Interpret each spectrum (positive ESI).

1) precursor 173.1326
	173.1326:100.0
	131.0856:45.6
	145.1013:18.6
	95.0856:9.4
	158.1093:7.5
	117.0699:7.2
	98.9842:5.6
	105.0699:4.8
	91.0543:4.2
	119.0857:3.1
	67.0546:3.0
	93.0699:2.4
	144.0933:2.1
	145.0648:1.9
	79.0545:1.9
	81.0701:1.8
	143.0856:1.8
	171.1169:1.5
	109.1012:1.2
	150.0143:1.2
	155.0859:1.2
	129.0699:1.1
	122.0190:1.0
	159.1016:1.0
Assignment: Ion formula C13H17+; adduct and structure open. RT = 6.3 min.
Assigned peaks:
  m/z 173.1326 C13H17+ precursor
  m/z 158.1093 C12H14+•
  m/z 143.0856 C11H11+ loss of C2H6
  m/z 119.0857 C9H11+ loss of C4H6
  m/z 117.0699 C9H9+ loss of C4H8
  m/z 105.0699 C8H9+ loss of C5H8
  m/z 95.0856 C7H11+ loss of C6H6
  m/z 93.0699 C7H9+ loss of C6H8
  m/z 91.0543 C7H7+ loss of C6H10
  m/z 81.0701 C6H9+ loss of C7H8
  m/z 79.0545 C6H7+ loss of C7H10
  m/z 67.0546 C5H7+ loss of C8H10

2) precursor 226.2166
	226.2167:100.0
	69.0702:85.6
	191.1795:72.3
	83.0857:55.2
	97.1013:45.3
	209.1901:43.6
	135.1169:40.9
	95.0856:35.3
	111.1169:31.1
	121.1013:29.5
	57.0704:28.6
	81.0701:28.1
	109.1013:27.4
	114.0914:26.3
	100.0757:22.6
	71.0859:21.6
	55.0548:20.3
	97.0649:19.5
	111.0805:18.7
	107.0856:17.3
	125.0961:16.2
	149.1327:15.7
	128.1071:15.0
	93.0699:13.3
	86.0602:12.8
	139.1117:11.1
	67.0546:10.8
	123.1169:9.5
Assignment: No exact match. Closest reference: FA 18:1 amide ([M+H]+ 282.2791), shifted by -56.0626 (-C4H8). That gives C14H27NO ([M+H]+). Reads as C4H8 fewer (shorter chain). RT = 6.3 min.
Assigned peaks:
  m/z 226.2167 C14H28NO+ precursor
  m/z 209.1901 C14H25O+ loss of NH3
  m/z 191.1795 C14H23+ loss of H2O + NH3
  m/z 149.1327 C11H17+ loss of C3H11NO
  m/z 139.1117 C9H15O+ loss of C5H13N
  m/z 128.1071 C7H14NO+ loss of C7H14
  m/z 125.0961 C8H13O+ loss of C6H15N
  m/z 123.1169 C9H15+ loss of C5H13NO
  m/z 114.0914 C6H12NO+ loss of C8H16
  m/z 111.1169 C8H15+ loss of C6H13NO
  m/z 111.0805 C7H11O+ loss of C7H17N
  m/z 109.1013 C8H13+ loss of C6H15NO
  m/z 107.0856 C8H11+ loss of C6H17NO
  m/z 100.0757 C5H10NO+ loss of C9H18
  m/z 97.1013 C7H13+ loss of C7H15NO
  m/z 97.0649 C6H9O+ loss of C8H19N
  m/z 95.0856 C7H11+ loss of C7H17NO
  m/z 93.0699 C7H9+ loss of C7H19NO
  m/z 86.0602 C4H8NO+ loss of C10H20
  m/z 83.0857 C6H11+ loss of C8H17NO
  m/z 81.0701 C6H9+ loss of C8H19NO
  m/z 71.0859 C5H11+ loss of C9H17NO
  m/z 69.0702 C5H9+ loss of C9H19NO
  m/z 67.0546 C5H7+ loss of C9H21NO
  m/z 57.0704 C4H9+ loss of C10H19NO
  m/z 55.0548 C4H7+ loss of C10H21NO

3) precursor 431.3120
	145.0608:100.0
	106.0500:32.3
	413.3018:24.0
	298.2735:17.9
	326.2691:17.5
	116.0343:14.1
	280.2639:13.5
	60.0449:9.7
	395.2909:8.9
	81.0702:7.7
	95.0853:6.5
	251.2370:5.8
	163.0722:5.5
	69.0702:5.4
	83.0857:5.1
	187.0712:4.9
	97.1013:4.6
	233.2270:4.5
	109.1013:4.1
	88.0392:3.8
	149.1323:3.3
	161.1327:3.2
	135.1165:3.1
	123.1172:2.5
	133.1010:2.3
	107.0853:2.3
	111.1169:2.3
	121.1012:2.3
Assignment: Ion C22H43N2O6+, likely [M+H]+ of C22H42N2O6; structure open. RT = 6.3 min.
Structure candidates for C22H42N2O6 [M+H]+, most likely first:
  N-3-hydroxy-13-methyl-hexadecanoyl glycyl-serine, CC(C)CCCCCCCCCCCC(O)CC(=O)NCC(=O)NC(CO)C(=O)O, p=0.30
  CCCCCCCCCCCCCCC(O)CC(=O)NCC(=O)NC(CO)C(=O)O (in silico), p=0.03
  CCCC(C)CCCCCCCCCC(O)CC(=O)NCC(=O)NC(CO)C(=O)O, p=0.03
  other, p=0.64
Assigned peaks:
  m/z 413.3018 C22H41N2O5+ loss of H2O
  m/z 395.2909 C22H39N2O4+ loss of 2 H2O
  m/z 326.2691 C19H36NO3+ loss of C3H7NO3
  m/z 298.2735 C18H36NO2+ loss of C4H7NO4
  m/z 280.2639 C18H34NO+ loss of C4H9NO5
  m/z 251.2370 C17H31O+ loss of C5H12N2O5
  m/z 233.2270 C17H29+ loss of C5H14N2O6
  m/z 187.0712 C7H11N2O4+
  m/z 163.0722 C5H11N2O4+
  m/z 145.0608 C5H9N2O3+
  m/z 116.0343 C4H6NO3+
  m/z 109.1013 C8H13+
  m/z 106.0500 C3H8NO3+
  m/z 97.1013 C7H13+
  m/z 95.0853 C7H11+
  m/z 83.0857 C6H11+
  m/z 81.0702 C6H9+
  m/z 69.0702 C5H9+
  m/z 60.0449 C2H6NO+

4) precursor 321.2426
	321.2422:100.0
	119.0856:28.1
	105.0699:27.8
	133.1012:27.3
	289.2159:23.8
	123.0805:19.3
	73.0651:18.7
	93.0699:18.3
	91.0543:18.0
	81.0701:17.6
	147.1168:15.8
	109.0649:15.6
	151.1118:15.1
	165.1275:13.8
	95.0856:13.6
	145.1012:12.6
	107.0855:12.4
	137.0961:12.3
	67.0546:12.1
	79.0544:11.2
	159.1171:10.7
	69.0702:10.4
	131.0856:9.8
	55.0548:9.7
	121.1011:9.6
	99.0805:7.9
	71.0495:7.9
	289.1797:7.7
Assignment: Ion formula C20H33O3+; adduct and structure open. RT = 6.4 min.
Assigned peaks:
  m/z 321.2422 C20H33O3+ precursor
  m/z 289.2159 C19H29O2+ loss of CH4O
  m/z 165.1275 C11H17O+ loss of C9H16O2
  m/z 159.1171 C12H15+ loss of C8H18O3
  m/z 151.1118 C10H15O+ loss of C10H18O2
  m/z 137.0961 C9H13O+ loss of C11H20O2
  m/z 123.0805 C8H11O+ loss of C12H22O2
  m/z 119.0856 C9H11+
  m/z 109.0649 C7H9O+
  m/z 107.0855 C8H11+
  m/z 105.0699 C8H9+
  m/z 99.0805 C6H11O+
  m/z 95.0856 C7H11+
  m/z 93.0699 C7H9+
  m/z 91.0543 C7H7+
  m/z 81.0701 C6H9+
  m/z 79.0544 C6H7+
  m/z 73.0651 C4H9O+
  m/z 71.0495 C4H7O+
  m/z 69.0702 C5H9+
  m/z 67.0546 C5H7+
  m/z 55.0548 C4H7+

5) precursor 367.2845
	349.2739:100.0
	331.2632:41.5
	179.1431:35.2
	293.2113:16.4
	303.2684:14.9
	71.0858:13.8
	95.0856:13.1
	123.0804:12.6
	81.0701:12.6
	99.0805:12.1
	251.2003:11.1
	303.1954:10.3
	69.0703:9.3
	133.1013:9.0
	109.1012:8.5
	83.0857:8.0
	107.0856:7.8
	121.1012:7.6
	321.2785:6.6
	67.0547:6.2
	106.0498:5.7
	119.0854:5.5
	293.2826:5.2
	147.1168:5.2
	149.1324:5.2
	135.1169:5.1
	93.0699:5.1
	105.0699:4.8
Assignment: Level 3: related to FA 18:2;O, with +C4H6O (+70.0419 Da). Ion C22H39O4+, neutral C22H38O4. Treat the relationship as a lead only. RT = 6.4 min.
Assigned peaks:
  m/z 349.2739 C22H37O3+ loss of H2O
  m/z 331.2632 C22H35O2+ loss of 2 H2O
  m/z 321.2785 C21H37O2+ loss of CH2O2
  m/z 303.2684 C21H35O+ loss of CH2O2 + H2O
  m/z 293.2113 C18H29O3+ loss of C4H10O
  m/z 251.2003 C16H27O2+ loss of C6H12O2
  m/z 179.1431 C12H19O+ loss of C10H20O3
  m/z 149.1324 C11H17+
  m/z 119.0854 C9H11+
  m/z 109.1012 C8H13+
  m/z 107.0856 C8H11+
  m/z 105.0699 C8H9+
  m/z 99.0805 C6H11O+
  m/z 95.0856 C7H11+
  m/z 93.0699 C7H9+
  m/z 83.0857 C6H11+
  m/z 81.0701 C6H9+

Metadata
Source given for the study: environmental samples
MS platform: Q Exactive
Run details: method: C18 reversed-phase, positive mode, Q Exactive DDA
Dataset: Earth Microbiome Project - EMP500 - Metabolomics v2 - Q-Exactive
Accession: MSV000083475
